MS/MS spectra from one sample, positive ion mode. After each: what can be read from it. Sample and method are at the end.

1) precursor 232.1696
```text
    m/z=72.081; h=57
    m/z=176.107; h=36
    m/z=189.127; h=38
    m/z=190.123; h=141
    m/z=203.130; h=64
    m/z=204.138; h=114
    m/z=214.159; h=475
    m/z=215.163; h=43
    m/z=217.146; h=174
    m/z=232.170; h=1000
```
C15H22NO+; most likely C15H21NO as [M+H]+. No structure assigned. Estimated probability 0.83. Observed at 2.2 min.
Chance of each structure for C15H21NO [M+H]+: 4% 2,2,4,6,8-pentamethyl-3,5,6,7-tetrahydrofuro[2,3-f]indole, Cc1c2c(c(C)c3c1NC(C)C3)OC(C)(C)C2; 3% (1-ethyl-2,2,4-trimethylquinolin-7-yl)methanol, CCN1c2cc(CO)ccc2C(C)=CC1(C)C; 3% 3-(4,4-dimethyl-2,3-dihydro-1H-quinolin-7-yl)but-2-en-1-ol, CC(=CCO)c1ccc2c(c1)NCCC2(C)C; 90% none of these
Peaks: 72.081 = C4H10N+; 176.107 = C11H14NO+ (C4H8 lost); 189.127 = C13H17O+ (C2H5N lost); 190.123 = C12H16NO+ (C3H6 lost); 203.130 = C13H17NO+•; 204.138 = C13H18NO+ (C2H4 lost); 214.159 = C15H20N+ (H2O lost); 217.146 = C14H19NO+•; 232.170 = C15H22NO+ precursor

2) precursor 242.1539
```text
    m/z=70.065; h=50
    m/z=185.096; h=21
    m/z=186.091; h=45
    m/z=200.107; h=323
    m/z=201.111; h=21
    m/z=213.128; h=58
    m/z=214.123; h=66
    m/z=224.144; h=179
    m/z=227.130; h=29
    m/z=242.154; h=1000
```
The ion is C16H20NO+. Estimated probability 0.99. Observed at 2.3 min.
Peaks: 70.065 = C4H8N+; 185.096 = C13H13O+ (C3H7N lost); 186.091 = C12H12NO+ (C4H8 lost); 200.107 = C13H14NO+ (C3H6 lost); 213.128 = C15H17O+ (CH3N lost); 214.123 = C14H16NO+ (C2H4 lost); 224.144 = C16H18N+ (H2O lost); 242.154 = C16H20NO+ precursor

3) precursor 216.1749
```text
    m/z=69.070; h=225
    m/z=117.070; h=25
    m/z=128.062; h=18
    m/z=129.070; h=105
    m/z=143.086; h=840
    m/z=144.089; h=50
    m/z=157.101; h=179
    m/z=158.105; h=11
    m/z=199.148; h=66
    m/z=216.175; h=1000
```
The ion is C15H22N+. Estimated probability 1.00. Observed at 2.3 min.
Peaks: 69.070 = C5H9+; 129.070 = C10H9+ (C5H13N lost); 143.086 = C11H11+ (C4H11N lost); 157.101 = C12H13+ (C3H9N lost); 199.148 = C15H19+ (NH3 lost); 216.175 = C15H22N+ precursor

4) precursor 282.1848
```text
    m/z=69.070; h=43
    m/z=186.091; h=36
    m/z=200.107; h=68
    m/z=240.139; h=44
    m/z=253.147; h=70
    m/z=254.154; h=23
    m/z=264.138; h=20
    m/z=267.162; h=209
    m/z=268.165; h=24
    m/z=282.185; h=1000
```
The ion is C19H24NO+. Estimated probability 0.92. Observed at 2.3 min.
Peaks: 69.070 = C5H9+; 186.091 = C12H12NO+ (C7H12 lost); 200.107 = C13H14NO+ (C6H10 lost); 240.139 = C16H18NO+ (C3H6 lost); 253.147 = C17H19NO+•; 254.154 = C17H20NO+ (C2H4 lost); 267.162 = C18H21NO+•; 282.185 = C19H24NO+ precursor

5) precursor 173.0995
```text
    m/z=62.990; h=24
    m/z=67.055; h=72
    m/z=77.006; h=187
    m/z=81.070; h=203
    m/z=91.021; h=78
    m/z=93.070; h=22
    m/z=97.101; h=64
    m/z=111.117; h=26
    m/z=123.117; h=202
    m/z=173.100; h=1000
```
The ion is C9H17OS+. Estimated probability 0.99. Observed at 2.3 min.
Peaks: 62.990 = CH3OS+; 67.055 = C5H7+; 77.006 = C2H5OS+ (C7H12 lost); 81.070 = C6H9+ (C3H8OS lost); 91.021 = C3H7OS+ (C6H10 lost); 93.070 = C7H9+ (C2H8OS lost); 97.101 = C7H13+ (C2H4OS lost); 111.117 = C8H15+ (CH2OS lost); 123.117 = C9H15+ (H2OS lost); 173.100 = C9H17OS+ precursor

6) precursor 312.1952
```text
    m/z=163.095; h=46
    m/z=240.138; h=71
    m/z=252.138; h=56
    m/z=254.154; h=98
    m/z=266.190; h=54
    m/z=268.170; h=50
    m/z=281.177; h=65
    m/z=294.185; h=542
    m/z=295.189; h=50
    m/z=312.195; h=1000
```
Best ion formula, uncertain: C20H26NO2+. Estimated probability 0.79. Observed at 2.3 min.
Peaks: 240.138 = C16H18NO+ (C4H8O lost); 252.138 = C17H18NO+ (C3H8O lost); 254.154 = C17H20NO+ (C3H6O lost); 266.190 = C19H24N+ (CH2O2 lost); 268.170 = C18H22NO+ (C2H4O lost); 281.177 = C19H23NO+•; 294.185 = C20H24NO+ (H2O lost); 312.195 = C20H26NO2+ precursor

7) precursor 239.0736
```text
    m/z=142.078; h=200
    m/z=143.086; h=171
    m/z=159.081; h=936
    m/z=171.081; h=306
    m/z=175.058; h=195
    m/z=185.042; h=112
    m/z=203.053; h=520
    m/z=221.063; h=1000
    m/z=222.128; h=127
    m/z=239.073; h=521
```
The ion is C12H15O3S+. Estimated probability 0.99. Observed at 2.3 min.
Peaks: 142.078 = C11H10+•; 143.086 = C11H11+ (CH4O3S lost); 159.081 = C11H11O+ (CH4O2S lost); 171.081 = C12H11O+ (H4O2S lost); 175.058 = C11H11S+ (CH2O2 + H2O lost); 185.042 = C12H9S+ (3 H2O lost); 203.053 = C12H11OS+ (2 H2O lost); 221.063 = C12H13O2S+ (H2O lost); 239.073 = C12H15O3S+ precursor

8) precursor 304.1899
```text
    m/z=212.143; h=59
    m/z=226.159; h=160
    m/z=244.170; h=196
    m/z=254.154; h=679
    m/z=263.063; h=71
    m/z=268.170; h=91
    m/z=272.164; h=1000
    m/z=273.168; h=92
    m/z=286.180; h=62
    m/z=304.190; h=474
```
Best ion formula, uncertain: C18H26NO3+. Estimated probability 0.82. Observed at 2.4 min.
Peaks: 212.143 = C15H18N+ (C3H8O3 lost); 226.159 = C16H20N+ (C2H6O3 lost); 244.170 = C16H22NO+ (C2H4O2 lost); 254.154 = C17H20NO+ (CH6O2 lost); 268.170 = C18H22NO+ (2 H2O lost); 272.164 = C17H22NO2+ (CH4O lost); 286.180 = C18H24NO2+ (H2O lost); 304.190 = C18H26NO3+ precursor

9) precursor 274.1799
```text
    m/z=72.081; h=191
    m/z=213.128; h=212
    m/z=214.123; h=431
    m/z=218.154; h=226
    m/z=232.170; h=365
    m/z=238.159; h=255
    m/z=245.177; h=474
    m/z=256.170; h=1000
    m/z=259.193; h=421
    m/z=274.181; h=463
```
C17H24NO2+; most likely C17H23NO2 as [M+H]+. No structure assigned. Estimated probability 0.85. Observed at 2.4 min.
Peaks: 72.081 = C4H10N+; 213.128 = C15H17O+ (C2H7NO lost); 214.123 = C14H16NO+ (C3H8O lost); 218.154 = C14H20NO+ (C3H4O lost); 232.170 = C15H22NO+ (C2H2O lost); 238.159 = C17H20N+ (2 H2O lost); 245.177 = C16H23NO+•; 256.170 = C17H22NO+ (H2O lost); 274.181 = C17H24NO2+ precursor

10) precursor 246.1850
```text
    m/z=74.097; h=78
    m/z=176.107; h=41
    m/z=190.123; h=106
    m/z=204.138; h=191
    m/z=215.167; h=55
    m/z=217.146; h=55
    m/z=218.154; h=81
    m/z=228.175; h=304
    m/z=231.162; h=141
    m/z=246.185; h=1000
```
The ion is C16H24NO+. Estimated probability 1.00. Observed at 2.4 min.
Peaks: 74.097 = C4H12N+; 176.107 = C11H14NO+ (C5H10 lost); 190.123 = C12H16NO+ (C4H8 lost); 204.138 = C13H18NO+ (C3H6 lost); 215.167 = C15H21N+•; 217.146 = C14H19NO+•; 218.154 = C14H20NO+ (C2H4 lost); 228.175 = C16H22N+ (H2O lost); 231.162 = C15H21NO+•; 246.185 = C16H24NO+ precursor

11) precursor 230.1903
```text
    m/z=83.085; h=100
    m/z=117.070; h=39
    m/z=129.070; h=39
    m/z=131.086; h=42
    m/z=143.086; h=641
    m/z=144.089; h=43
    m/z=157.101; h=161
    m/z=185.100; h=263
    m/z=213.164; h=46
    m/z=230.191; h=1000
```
The ion is C16H24N+. Estimated probability 1.00. Observed at 2.4 min.
Peaks: 83.085 = C6H11+; 117.070 = C9H9+; 129.070 = C10H9+; 131.086 = C10H11+ (C6H13N lost); 143.086 = C11H11+ (C5H13N lost); 157.101 = C12H13+ (C4H11N lost); 213.164 = C16H21+ (NH3 lost); 230.191 = C16H24N+ precursor

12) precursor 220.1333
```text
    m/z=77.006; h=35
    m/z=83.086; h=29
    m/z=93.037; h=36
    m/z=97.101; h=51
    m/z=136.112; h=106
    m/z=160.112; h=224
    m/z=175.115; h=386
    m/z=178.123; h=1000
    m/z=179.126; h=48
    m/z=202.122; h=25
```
C13H18NO2+; most likely C13H17NO2 as [M+H]+. No structure assigned. Estimated probability 0.96. Observed at 2.5 min.
Peaks: 97.101 = C7H13+; 136.112 = C9H14N+ (C4H4O2 lost); 160.112 = C11H14N+ (C2H4O2 lost); 178.123 = C11H16NO+ (C2H2O lost)

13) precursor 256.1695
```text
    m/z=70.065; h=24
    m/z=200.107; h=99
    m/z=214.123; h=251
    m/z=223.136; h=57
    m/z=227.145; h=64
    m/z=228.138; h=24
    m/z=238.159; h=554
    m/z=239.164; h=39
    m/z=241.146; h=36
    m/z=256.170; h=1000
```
The ion is C17H22NO+. Estimated probability 1.00. Observed at 2.5 min.
Peaks: 70.065 = C4H8N+; 200.107 = C13H14NO+ (C4H8 lost); 214.123 = C14H16NO+ (C3H6 lost); 223.136 = C16H17N+•; 228.138 = C15H18NO+ (C2H4 lost); 238.159 = C17H20N+ (H2O lost); 256.170 = C17H22NO+ precursor

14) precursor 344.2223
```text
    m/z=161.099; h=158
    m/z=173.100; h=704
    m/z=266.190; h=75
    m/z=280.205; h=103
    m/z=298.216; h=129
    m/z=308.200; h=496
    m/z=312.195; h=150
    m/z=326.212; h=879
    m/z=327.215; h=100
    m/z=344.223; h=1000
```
C21H30NO3+; most likely C21H29NO3 as [M+H]+. No structure assigned. Estimated probability 0.95. Observed at 2.5 min.
Peaks: 266.190 = C19H24N+ (C2H6O3 lost); 280.205 = C20H26N+ (CH2O2 + H2O lost); 298.216 = C20H28NO+ (CH2O2 lost); 308.200 = C21H26NO+ (2 H2O lost); 312.195 = C20H26NO2+ (CH4O lost); 326.212 = C21H28NO2+ (H2O lost); 344.223 = C21H30NO3+ precursor

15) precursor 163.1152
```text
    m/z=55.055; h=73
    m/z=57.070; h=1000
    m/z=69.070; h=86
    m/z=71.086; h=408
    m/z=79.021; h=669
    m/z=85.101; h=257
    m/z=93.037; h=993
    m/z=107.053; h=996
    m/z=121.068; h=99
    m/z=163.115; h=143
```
C8H19OS+; most likely C8H18OS as [M+H]+. No structure assigned. Estimated probability 0.99. Observed at 2.5 min.
Peaks: 55.055 = C4H7+; 57.070 = C4H9+; 69.070 = C5H9+ (C3H10OS lost); 71.086 = C5H11+ (C3H8OS lost); 79.021 = C2H7OS+ (C6H12 lost); 85.101 = C6H13+ (C2H6OS lost); 93.037 = C3H9OS+ (C5H10 lost); 107.053 = C4H11OS+ (C4H8 lost); 121.068 = C5H13OS+ (C3H6 lost); 163.115 = C8H19OS+ precursor

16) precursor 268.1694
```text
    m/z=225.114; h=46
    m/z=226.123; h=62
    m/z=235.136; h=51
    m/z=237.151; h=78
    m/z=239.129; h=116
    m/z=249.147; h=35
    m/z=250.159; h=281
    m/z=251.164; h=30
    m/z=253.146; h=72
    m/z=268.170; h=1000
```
The ion is C18H22NO+. Estimated probability 0.99. Observed at 2.5 min.
Peaks: 225.114 = C15H15NO+•; 226.123 = C15H16NO+ (C3H6 lost); 235.136 = C17H17N+•; 237.151 = C17H19N+•; 250.159 = C18H20N+ (H2O lost); 253.146 = C17H19NO+•; 268.170 = C18H22NO+ precursor

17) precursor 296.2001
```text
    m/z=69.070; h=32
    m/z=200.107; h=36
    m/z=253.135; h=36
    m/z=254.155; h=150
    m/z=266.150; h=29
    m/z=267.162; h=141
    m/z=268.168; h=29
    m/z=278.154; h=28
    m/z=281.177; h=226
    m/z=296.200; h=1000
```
The ion is C20H26NO+. Estimated probability 0.99. Observed at 2.5 min.
Peaks: 69.070 = C5H9+; 200.107 = C13H14NO+ (C7H12 lost); 254.155 = C17H20NO+ (C3H6 lost); 267.162 = C18H21NO+•; 281.177 = C19H23NO+•; 296.200 = C20H26NO+ precursor

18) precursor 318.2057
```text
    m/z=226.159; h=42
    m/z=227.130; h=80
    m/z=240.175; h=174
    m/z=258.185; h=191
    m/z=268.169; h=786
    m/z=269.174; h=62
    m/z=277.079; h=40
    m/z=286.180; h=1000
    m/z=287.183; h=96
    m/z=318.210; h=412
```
The ion is C19H28NO3+. Estimated probability 1.00. Observed at 2.5 min.
Peaks: 226.159 = C16H20N+ (C3H8O3 lost); 240.175 = C17H22N+ (C2H6O3 lost); 258.185 = C17H24NO+ (C2H4O2 lost); 268.169 = C18H22NO+ (CH6O2 lost); 286.180 = C18H24NO2+ (CH4O lost); 318.210 = C19H28NO3+ precursor

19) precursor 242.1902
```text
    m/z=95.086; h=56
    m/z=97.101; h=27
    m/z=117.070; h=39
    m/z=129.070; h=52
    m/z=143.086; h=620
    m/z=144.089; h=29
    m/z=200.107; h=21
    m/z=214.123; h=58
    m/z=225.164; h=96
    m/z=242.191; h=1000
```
The ion is C17H24N+. Estimated probability 0.99. Observed at 2.6 min.
Peaks: 95.086 = C7H11+; 97.101 = C7H13+; 117.070 = C9H9+; 129.070 = C10H9+; 143.086 = C11H11+ (C6H13N lost); 225.164 = C17H21+ (NH3 lost); 242.191 = C17H24N+ precursor

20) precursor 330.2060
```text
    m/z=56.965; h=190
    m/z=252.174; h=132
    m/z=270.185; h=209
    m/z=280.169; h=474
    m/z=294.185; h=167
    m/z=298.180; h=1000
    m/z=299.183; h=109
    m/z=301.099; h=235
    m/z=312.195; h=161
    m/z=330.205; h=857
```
C20H28NO3+; most likely C20H27NO3 as [M+H]+. No structure assigned. Estimated probability 0.78. Observed at 2.6 min.
Peaks: 252.174 = C18H22N+ (C2H6O3 lost); 270.185 = C18H24NO+ (C2H4O2 lost); 280.169 = C19H22NO+ (CH6O2 lost); 294.185 = C20H24NO+ (2 H2O lost); 298.180 = C19H24NO2+ (CH4O lost); 312.195 = C20H26NO2+ (H2O lost); 330.205 = C20H28NO3+ precursor

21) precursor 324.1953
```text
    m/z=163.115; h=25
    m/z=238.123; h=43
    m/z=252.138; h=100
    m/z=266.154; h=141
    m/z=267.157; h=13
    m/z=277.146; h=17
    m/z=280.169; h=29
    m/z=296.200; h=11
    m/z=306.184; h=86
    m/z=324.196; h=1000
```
Best ion formula, uncertain: C21H26NO2+. Estimated probability 0.80. Observed at 2.6 min.
Peaks: 238.123 = C16H16NO+ (C5H10O lost); 252.138 = C17H18NO+ (C4H8O lost); 266.154 = C18H20NO+ (C3H6O lost); 277.146 = C19H19NO+•; 280.169 = C19H22NO+ (C2H4O lost); 296.200 = C20H26NO+ (CO lost); 306.184 = C21H24NO+ (H2O lost); 324.196 = C21H26NO2+ precursor

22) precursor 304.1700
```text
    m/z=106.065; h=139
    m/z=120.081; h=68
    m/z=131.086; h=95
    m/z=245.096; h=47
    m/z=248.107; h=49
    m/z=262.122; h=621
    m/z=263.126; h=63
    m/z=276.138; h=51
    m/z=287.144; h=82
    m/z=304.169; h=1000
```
Best ion formula, uncertain: C21H22NO+. Estimated probability 0.84. Observed at 2.7 min.
Peaks: 106.065 = C7H8N+; 120.081 = C8H10N+; 131.086 = C10H11+; 245.096 = C18H13O+ (C3H9N lost); 248.107 = C17H14NO+ (C4H8 lost); 262.122 = C18H16NO+ (C3H6 lost); 276.138 = C19H18NO+ (C2H4 lost); 287.144 = C21H19O+ (NH3 lost); 304.169 = C21H22NO+ precursor

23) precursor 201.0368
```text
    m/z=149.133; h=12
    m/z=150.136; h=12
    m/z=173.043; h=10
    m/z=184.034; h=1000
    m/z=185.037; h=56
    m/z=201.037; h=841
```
The ion is C12H9OS+. Estimated probability 0.93. Observed at 2.7 min.
Peaks: 184.034 = C12H8S+•; 201.037 = C12H9OS+ precursor

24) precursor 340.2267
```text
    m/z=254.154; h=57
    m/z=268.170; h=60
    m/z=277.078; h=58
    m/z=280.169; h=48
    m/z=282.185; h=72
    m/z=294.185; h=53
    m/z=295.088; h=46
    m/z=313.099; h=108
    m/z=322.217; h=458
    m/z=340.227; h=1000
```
The ion is C22H30NO2+. Estimated probability 0.99. Observed at 2.7 min.
Peaks: 254.154 = C17H20NO+ (C5H10O lost); 268.170 = C18H22NO+ (C4H8O lost); 280.169 = C19H22NO+ (C3H8O lost); 282.185 = C19H24NO+ (C3H6O lost); 294.185 = C20H24NO+ (C2H6O lost); 322.217 = C22H28NO+ (H2O lost); 340.227 = C22H30NO2+ precursor

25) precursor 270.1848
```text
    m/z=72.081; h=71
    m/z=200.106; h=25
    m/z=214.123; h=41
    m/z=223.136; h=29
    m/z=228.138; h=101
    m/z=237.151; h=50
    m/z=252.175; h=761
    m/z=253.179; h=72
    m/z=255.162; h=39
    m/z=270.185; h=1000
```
The ion is C18H24NO+. Estimated probability 1.00. Observed at 2.7 min.
Peaks: 72.081 = C4H10N+; 214.123 = C14H16NO+ (C4H8 lost); 228.138 = C15H18NO+ (C3H6 lost); 252.175 = C18H22N+ (H2O lost); 270.185 = C18H24NO+ precursor

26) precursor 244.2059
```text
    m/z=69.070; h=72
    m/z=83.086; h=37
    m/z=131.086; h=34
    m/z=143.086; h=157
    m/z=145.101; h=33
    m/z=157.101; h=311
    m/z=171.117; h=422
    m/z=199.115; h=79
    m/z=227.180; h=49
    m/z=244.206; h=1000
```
The ion is C17H26N+. Estimated probability 0.99. Observed at 2.7 min.
Peaks: 69.070 = C5H9+; 83.086 = C6H11+; 131.086 = C10H11+; 143.086 = C11H11+; 145.101 = C11H13+ (C6H13N lost); 157.101 = C12H13+ (C5H13N lost); 171.117 = C13H15+ (C4H11N lost); 227.180 = C17H23+ (NH3 lost); 244.206 = C17H26N+ precursor

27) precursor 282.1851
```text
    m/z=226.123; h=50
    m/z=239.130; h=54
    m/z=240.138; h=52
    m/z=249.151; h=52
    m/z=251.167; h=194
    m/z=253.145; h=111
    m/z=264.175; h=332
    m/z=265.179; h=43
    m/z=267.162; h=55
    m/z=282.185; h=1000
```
The ion is C19H24NO+. Estimated probability 1.00. Observed at 2.7 min.
Peaks: 226.123 = C15H16NO+ (C4H8 lost); 239.130 = C16H17NO+•; 240.138 = C16H18NO+ (C3H6 lost); 249.151 = C18H19N+•; 251.167 = C18H21N+•; 253.145 = C17H19NO+•; 264.175 = C19H22N+ (H2O lost); 267.162 = C18H21NO+•; 282.185 = C19H24NO+ precursor

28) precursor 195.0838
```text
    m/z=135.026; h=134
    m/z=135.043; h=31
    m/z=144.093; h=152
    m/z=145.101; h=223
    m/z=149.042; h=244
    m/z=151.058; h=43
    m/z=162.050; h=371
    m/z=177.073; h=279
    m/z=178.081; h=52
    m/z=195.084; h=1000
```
The ion is C11H15OS+. Estimated probability 1.00. Observed at 2.8 min.
Peaks: 135.026 = C8H7S+ (C3H8O lost); 144.093 = C11H12+•; 145.101 = C11H13+ (H2OS lost); 149.042 = C9H9S+ (C2H6O lost); 151.058 = C9H11S+ (C2H4O lost); 162.050 = C10H10S+•; 177.073 = C11H13S+ (H2O lost); 178.081 = C11H14S+•; 195.084 = C11H15OS+ precursor

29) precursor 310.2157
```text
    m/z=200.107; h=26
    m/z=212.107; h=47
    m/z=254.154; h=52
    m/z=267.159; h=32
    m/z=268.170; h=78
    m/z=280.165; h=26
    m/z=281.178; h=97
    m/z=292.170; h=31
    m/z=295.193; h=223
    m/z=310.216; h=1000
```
C21H28NO+; most likely C21H27NO as [M+H]+. No structure assigned. Estimated probability 0.85. Observed at 2.8 min.
Chance of each structure for C21H27NO [M+H]+: 11% Pseudopteroxazole, CC(C)=CC1CC(C)C2CCC(C)c3c2c1c(C)c1ncoc31; 89% none of these
Peaks: 200.107 = C13H14NO+; 212.107 = C14H14NO+ (C7H14 lost); 254.154 = C17H20NO+ (C4H8 lost); 268.170 = C18H22NO+ (C3H6 lost); 281.178 = C19H23NO+•; 295.193 = C20H25NO+•; 310.216 = C21H28NO+ precursor

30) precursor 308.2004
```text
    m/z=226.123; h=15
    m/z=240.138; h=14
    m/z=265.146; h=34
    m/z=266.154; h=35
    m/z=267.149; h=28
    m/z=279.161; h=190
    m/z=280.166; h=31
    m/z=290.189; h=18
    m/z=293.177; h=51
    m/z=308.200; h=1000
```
Best ion formula, uncertain: C21H26NO+. Estimated probability 0.81. Observed at 2.8 min.
Peaks: 226.123 = C15H16NO+ (C6H10 lost); 240.138 = C16H18NO+ (C5H8 lost); 265.146 = C18H19NO+•; 266.154 = C18H20NO+ (C3H6 lost); 279.161 = C19H21NO+•; 290.189 = C21H24N+ (H2O lost); 293.177 = C20H23NO+•; 308.200 = C21H26NO+ precursor

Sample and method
Source given for the study: environmental samples
Acquired on: Q Exactive
Preparation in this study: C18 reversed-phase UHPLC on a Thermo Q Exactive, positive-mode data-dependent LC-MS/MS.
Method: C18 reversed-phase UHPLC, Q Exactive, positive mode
Project: EMP 500 Metabolomics
Keywords: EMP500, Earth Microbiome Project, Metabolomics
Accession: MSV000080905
